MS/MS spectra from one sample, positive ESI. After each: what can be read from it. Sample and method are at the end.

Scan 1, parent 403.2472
223.1485, 100 [C17H19+] | 283.2056, 89 [C20H27O+] | 145.1010, 84 | 265.1952, 82 [C20H25+] | 111.0798, 42 [C7H11O+] | 181.1012, 37 [C14H13+] | 93.0691, 35 [C7H9+] | 105.0691, 33 [C8H9+] | 131.0851, 32 | 301.2169, 30 | 157.1013, 30 | 195.1167, 29 [C15H15+] | 209.1320, 27 [C16H17+] | 325.2165, 25 [C22H29O2+ loss of C2H6O3] | 143.0858, 25 [C11H11+] | 173.1321, 24 | 135.1164, 20 | 121.1009, 19 | 155.0855, 18 [C12H11+] | 119.0852, 18 [C9H11+] | 171.1166, 18 | 241.1593, 17 | 255.2109, 16 [C19H27+] | 169.1010, 15 | 185.1330, 15 | 183.1165, 14 | 167.0856, 14 [C13H11+] | 159.1168, 12
Result: Ion formula C24H35O5+; adduct and structure open. Likely class: Prenol lipids. Eluted at 604 s.

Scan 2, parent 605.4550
285.2212, 100 [C20H29O+] | 267.2105, 28 [C20H27+] | 286.2243, 19 | 257.2262, 7 [C19H29+] | 173.1323, 5 | 268.2138, 5 | 145.1007, 5 | 175.1479, 5 [C13H19+] | 225.1634, 5 [C17H21+] | 133.1007, 4
Result: Ion formula C40H61O4+; adduct and structure open. Eluted at 583 s.

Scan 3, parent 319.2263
319.2263, 100 [C20H31O3+ precursor] | 135.1164, 41 | 301.2158, 27 [C20H29O2+ loss of H2O] | 107.0848, 26 [C8H11+] | 283.2051, 19 [C20H27O+ loss of 2 H2O] | 93.0691, 12 [C7H9+] | 127.0749, 12 [C7H11O2+] | 119.0849, 11 [C9H11+] | 95.0847, 11 [C7H11+] | 105.0692, 10 [C8H9+] | 145.1009, 8 | 163.1115, 8 [C11H15O+] | 121.1005, 8 | 197.1318, 7 | 99.0797, 7 [C6H11O+] | 151.1117, 7 [C10H15O+] | 157.1004, 7 | 133.1005, 7 | 147.1167, 7 | 317.2115, 6 | 131.0849, 6 | 299.2003, 6 | 159.1162, 6 | 171.1164, 6 | 215.1429, 6 [C15H19O+] | 91.0534, 6 [C7H7+] | 143.0852, 6 [C11H11+] | 81.0689, 5 [C6H9+]
Result: Ion formula C20H31O3+; adduct and structure open. Eluted at 596 s.

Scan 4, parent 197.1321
197.1323, 100 | 167.0853, 53 [C13H11+ loss of C2H6] | 155.0847, 29 [C12H11+ loss of C3H6] | 182.1086, 28 [C14H14+•] | 169.1006, 21 | 165.0694, 18 | 141.0705, 14 | 153.0699, 13 [C12H9+ loss of C3H8] | 91.0540, 4 [C7H7+]
Result: Ion formula C15H17+; adduct and structure open. Eluted at 601 s.

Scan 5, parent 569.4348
569.4344, 100 [C40H57O2+ precursor] | 285.2218, 82 [C20H29O+] | 283.2061, 57 [C20H27O+] | 267.2111, 44 [C20H27+] | 123.1166, 38 [C9H15+] | 551.4248, 35 [C40H55O+ loss of H2O] | 145.1006, 33 | 175.1477, 27 [C13H19+] | 133.1009, 27 | 149.1323, 26 [C11H17+] | 173.1326, 23 | 159.1173, 22 | 109.1012, 21 [C8H13+] | 105.0696, 20 [C8H9+] | 211.1473, 18 | 185.1333, 17 | 225.1636, 16 [C17H21+] | 269.2273, 16 | 203.1793, 16 [C15H23+] | 161.1329, 16 [C12H17+] | 81.0689, 15 [C6H9+] | 197.1324, 15 | 213.1643, 13 | 187.1478, 11 [C14H19+] | 223.1478, 11 [C17H19+] | 253.1960, 9 | 239.1819, 9 | 236.1505, 8
Result: Ion formula C40H57O2+; adduct and structure open. Likely class: Prenol lipids. Eluted at 581 s.

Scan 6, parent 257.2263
257.2267, 100 [C19H29+ precursor] | 145.1008, 21 | 121.1007, 19 | 107.0852, 19 [C8H11+] | 135.1165, 18 | 93.0695, 16 [C7H9+] | 105.0693, 15 [C8H9+] | 159.1171, 15 | 173.1324, 14 | 187.1480, 11 [C14H19+ loss of C5H10] | 147.1167, 11 | 201.1638, 10 [C15H21+ loss of C4H8] | 161.1331, 10 | 123.1176, 6 | 143.0855, 6 [C11H11+] | 215.1795, 6 [C16H23+ loss of C3H6] | 255.2108, 4
Result: Ion formula C19H29+; adduct and structure open. Eluted at 582 s.

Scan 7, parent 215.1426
95.0480, 100 [C6H7O+] | 215.1425, 41 [C15H19O+ precursor] | 197.1321, 18 | 157.1004, 12 | 119.0847, 12 [C9H11+ loss of C6H8O] | 159.0801, 10 [C11H11O+ loss of C4H8] | 167.0851, 10 [C13H11+ loss of C2H8O] | 145.1003, 9 | 213.1632, 9 | 91.0533, 8 [C7H7+] | 187.1477, 7 [C14H19+ loss of CO] | 143.0845, 7 [C11H11+ loss of C4H8O] | 182.1084, 7 | 96.0517, 7 | 105.0690, 7 [C8H9+] | 155.0847, 6 [C12H11+ loss of C3H8O] | 131.0847, 6 | 169.1008, 5 | 129.0688, 5 [C10H9+ loss of C5H10O] | 171.1163, 5 | 173.0956, 5 [C12H13O+ loss of C3H6] | 109.0639, 4 [C7H9O+]
Result: Ion formula C15H19O+; adduct and structure open. Eluted at 608 s.

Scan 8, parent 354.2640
301.2162, 100 [C20H29O2+ loss of 2 H2O + NH3] | 127.0751, 86 [C7H11O2+] | 283.2060, 70 [C20H27O+ loss of H9NO3] | 319.2265, 45 [C20H31O3+ loss of H2O + NH3] | 99.0795, 40 [C6H11O+] | 197.1328, 27 | 173.1330, 19 | 169.1017, 12 | 145.1015, 12 | 93.0692, 11 [C7H9+] | 81.0689, 10 [C6H9+] | 157.1002, 9 | 119.0858, 8 [C9H11+] | 131.0857, 8 | 211.1483, 6
Result: Ion formula C20H36NO4+; adduct and structure open. Eluted at 609 s.

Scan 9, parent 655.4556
319.2265, 100 [C20H31O3+] | 301.2160, 38 [C20H29O2+] | 337.2369, 32 [C20H33O4+] | 283.2056, 19 [C20H27O+] | 215.1431, 16 [C15H19O+] | 127.0748, 12 [C7H11O2+] | 135.1163, 11 | 197.1327, 4
Result: Ion formula C40H63O7+; adduct and structure open. This ion alone may not settle the call. Eluted at 599 s.

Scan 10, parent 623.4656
285.2213, 100 [C20H29O+] | 267.2106, 27 [C20H27+] | 286.2244, 20 | 303.2316, 5 [C20H31O2+] | 257.2261, 5 [C19H29+] | 173.1323, 5 | 145.1009, 4 | 211.1482, 4
Result: Best ion formula, uncertain: C40H63O5+. This ion alone may not settle the call. Eluted at 583 s.

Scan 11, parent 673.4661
337.2371, 100 [C20H33O4+] | 301.2161, 80 [C20H29O2+] | 215.1432, 46 [C15H19O+] | 283.2057, 44 [C20H27O+] | 127.0749, 34 [C7H11O2+] | 319.2267, 34 [C20H31O3+] | 338.2408, 21 | 197.1327, 10 | 191.1429, 7 [C13H19O+] | 265.1950, 7 [C20H25+] | 99.0799, 6 [C6H11O+] | 173.1326, 6 | 209.1330, 4
Result: Ion formula C40H65O8+; adduct and structure open. Eluted at 601 s.

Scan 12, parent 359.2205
109.1007, 100 [C8H13+] | 359.2203, 75 [C22H31O4+ precursor] | 189.0909, 26 [C12H13O2+] | 133.1008, 23 | 105.0693, 20 [C8H9+] | 161.0960, 19 [C11H13O+] | 143.0854, 15 [C11H11+] | 127.1117, 11 [C8H15O+] | 119.0851, 9 [C9H11+] | 341.2114, 7 [C22H29O3+ loss of H2O] | 131.0848, 7 | 145.1009, 7 | 81.0690, 6 [C6H9+] | 91.0535, 6 [C7H7+] | 299.2014, 6 | 107.0850, 5 [C8H11+] | 137.0964, 4 [C9H13O+] | 95.0853, 4 [C7H11+]
Result: Ion formula C22H31O4+; adduct and structure open. Eluted at 600 s.

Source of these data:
Sample origin: Dictyota pulchella
Instrument: impact II
Preparation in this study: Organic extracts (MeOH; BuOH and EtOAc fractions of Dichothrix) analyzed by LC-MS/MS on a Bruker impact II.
Title: Sea Urchin Feeding studies
Tags: cyanobacteria, algae, sea urchin, molassamide, dictyol B
Repository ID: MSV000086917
